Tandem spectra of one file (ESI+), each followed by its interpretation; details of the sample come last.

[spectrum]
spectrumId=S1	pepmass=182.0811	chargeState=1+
peak 91.054 / 3 <C7H7+ (C2H5NO3 lost)>
peak 95.049 / 1 <C6H7O+ (C3H5NO2 lost)>
peak 119.049 / 14 <C8H7O+ (CH5NO2 lost)>
peak 121.065 / 1 <C8H9O+ (CH3NO2 lost)>
peak 123.044 / 28 <C7H7O2+ (C2H5NO lost)>
peak 136.076 / 100 <C8H10NO+ (CH2O2 lost)>
peak 147.044 / 17 <C9H7O2+ (H2O + NH3 lost)>
peak 154.072 / 15
peak 165.055 / 60 <C9H9O3+ (NH3 lost)>
peak 182.082 / 6 <C9H12NO3+ precursor>
-> Neutral formula C9H11NO3 ([M+H]+); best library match Tyrosine, SMILES NC(Cc1ccc(O)cc1)C(=O)O. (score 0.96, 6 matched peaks). tR 272 s.

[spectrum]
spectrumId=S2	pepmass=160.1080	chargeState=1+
peak 55.055 / 3 <C4H7+>
peak 56.050 / 1 <C3H6N+>
peak 60.056 / 7
peak 82.065 / 1 <C5H8N+ (CH6N2O2 lost)>
peak 83.049 / 1 <C5H7O+ (CH7N3O lost)>
peak 100.076 / 19 <C5H10NO+ (CH4N2O lost)>
peak 101.060 / 30 <C5H9O2+ (CH5N3 lost)>
peak 113.964 / 1
peak 118.086 / 7 <C5H12NO2+ (CH2N2 lost)>
peak 125.071 / 1 <C6H9N2O+ (H2O + NH3 lost)>
peak 142.097 / 1 <C6H12N3O+ (H2O lost)>
peak 143.081 / 3 <C6H11N2O2+ (NH3 lost)>
peak 160.108 / 100 <C6H14N3O2+ precursor>
-> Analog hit: 4-guanidinobutanoic acid | NC(N)=NCCCC(=O)O | [M+H]+ | delta +14.0157 | +CH2. Ion C6H14N3O2+, neutral C6H13N3O2. The formula is firmer than the structure. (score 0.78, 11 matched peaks). tR 272 s.

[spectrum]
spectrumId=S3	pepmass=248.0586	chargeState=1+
peak 54.979 / 2
peak 76.015 / 2
peak 134.081 / 3
peak 134.173 / 2
peak 150.091 / 100 <C9H12NO+ (H2O4S lost)>
peak 168.102 / 2
peak 230.048 / 27 <C9H12NO4S+ (H2O lost)>
peak 239.027 / 2
peak 248.058 / 19 <C9H14NO5S+ precursor>
-> Likely formula C9H13NO5S ([M+H]+, ion C9H14NO5S+). Likely class: Organic sulfuric acids and derivatives. Confidence 1.00. tR 273 s.
Ranked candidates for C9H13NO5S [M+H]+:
- Phenylephrine 3-O-sulfate, CNCC(O)c1cccc(OS(=O)(=O)O)c1, p=15%
- other, p=85%

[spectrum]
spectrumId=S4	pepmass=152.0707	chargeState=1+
peak 56.050 / 2
peak 62.903 / 1
peak 68.997 / 2
peak 82.065 / 5 <C5H8N+ (C3H2O2 lost)>
peak 107.049 / 2
peak 107.960 / 2
peak 110.060 / 60 <C6H8NO+ (C2H2O lost)>
peak 124.076 / 5 <C7H10NO+ (CO lost)>
peak 124.086 / 2
peak 134.060 / 5 <C8H8NO+ (H2O lost)>
peak 144.965 / 2
peak 152.070 / 100 <C8H10NO2+ precursor>
-> The ion is C8H10NO2+. Confidence 1.00. tR 274 s.

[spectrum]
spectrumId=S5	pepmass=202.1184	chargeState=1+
peak 57.045 / 2
peak 70.065 / 69 <C4H8N+>
peak 71.049 / 20
peak 71.060 / 47 <C3H7N2+>
peak 84.081 / 1
peak 88.076 / 24
peak 88.087 / 3 <C3H10N3+>
peak 99.092 / 1
peak 114.055 / 6 <C5H8NO2+ (C3H8N2O lost)>
peak 115.039 / 4 <C5H7O3+ (C3H9N3 lost)>
peak 127.086 / 3
peak 132.065 / 3
peak 140.118 / 2 <C7H14N3+ (CH2O3 lost)>
peak 156.113 / 1
peak 158.129 / 9 <C7H16N3O+ (CO2 lost)>
peak 171.076 / 2
peak 174.124 / 3 <C7H16N3O2+ (CO lost)>
peak 202.119 / 100 <C8H16N3O3+ precursor>
-> C8H15N3O3, [M+H]+: 2-Oxo-5-(3,3-dimethylguanidine-1-yl)pentanoic acid or an isomer (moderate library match). CN(C)C(=N)NCCCC(=O)C(=O)O. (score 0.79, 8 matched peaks). tR 274 s.

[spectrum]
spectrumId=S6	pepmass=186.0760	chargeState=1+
peak 84.044 / 12 <C4H6NO+>
peak 84.049 / 4
peak 85.028 / 33 <C4H5O2+>
peak 89.004 / 4
peak 98.060 / 7 <C5H8NO+ (C3H4O3 lost)>
peak 100.075 / 5 <C5H10NO+ (C3H2O3 lost)>
peak 100.892 / 4
peak 106.065 / 6 <C7H8N+ (CH4O4 lost)>
peak 114.055 / 42 <C5H8NO2+ (C3H4O2 lost)>
peak 126.055 / 43 <C6H8NO2+ (C2H4O2 lost)>
peak 127.039 / 5 <C6H7O3+ (C2H5NO lost)>
peak 128.071 / 15 <C6H10NO2+ (C2H2O2 lost)>
peak 140.071 / 22 <C7H10NO2+ (CH2O2 lost)>
peak 140.107 / 5
peak 144.065 / 18 <C6H10NO3+ (C2H2O lost)>
peak 158.082 / 42 <C7H12NO3+ (CO lost)>
peak 168.064 / 10 <C8H10NO3+ (H2O lost)>
peak 168.102 / 5
peak 186.076 / 100 <C8H12NO4+ precursor>
-> The ion is C8H12NO4+. Confidence 1.00. tR 273 s.

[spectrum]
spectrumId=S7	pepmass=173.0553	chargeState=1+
peak 57.034 / 27 <C3H5O+>
peak 61.029 / 3
peak 69.034 / 3
peak 85.029 / 3
peak 86.993 / 3
peak 95.060 / 4
peak 99.008 / 24 <C4H3O3+ (C2H6N2O lost)>
peak 102.055 / 4
peak 105.003 / 10
peak 113.035 / 100 <C4H5N2O2+ (C2H4O2 lost)>
peak 114.091 / 4
peak 114.128 / 4
peak 117.018 / 81 <C4H5O4+ (C2H4N2 lost)>
peak 123.014 / 3
peak 127.039 / 5
peak 128.107 / 4
peak 137.071 / 3
peak 143.034 / 10
peak 155.034 / 4
peak 155.045 / 7 <C6H7N2O3+ (H2O lost)>
peak 155.081 / 4
peak 173.056 / 9 <C6H9N2O4+ precursor>
-> The ion is C6H9N2O4+. Confidence 0.99. tR 272 s.

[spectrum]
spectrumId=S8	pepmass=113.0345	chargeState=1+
peak 53.939 / 1
peak 55.018 / 1
peak 57.034 / 1
peak 67.018 / 2
peak 67.054 / 2
peak 69.034 / 2
peak 70.029 / 31 <C3H4NO+ (HNCO lost)>
peak 70.065 / 1
peak 71.049 / 2
peak 71.929 / 2
peak 71.940 / 2
peak 72.937 / 1
peak 85.028 / 1
peak 89.951 / 1
peak 90.948 / 1
peak 95.013 / 1
peak 95.024 / 3 <C4H3N2O+ (H2O lost)>
peak 95.049 / 2
peak 96.008 / 17 <C4H2NO2+ (NH3 lost)>
peak 113.035 / 100 <C4H5N2O2+ precursor>
-> Putatively Uracil (C4H4N2O2, [M+H]+): O=c1cc[nH]c(=O)[nH]1. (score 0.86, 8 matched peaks) Co-elutes with S7, which gives this ion as a fragment: possibly formed in the source. tR 272 s.

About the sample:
Species: Homo sapiens
Sample metadata: treatment: nonsmokers; material: urine; method: LC-MS/MS positive, data-dependent MS2 setting IE1
Study: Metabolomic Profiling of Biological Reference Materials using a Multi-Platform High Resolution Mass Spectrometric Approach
Tags: Metabolomics, Biofluid
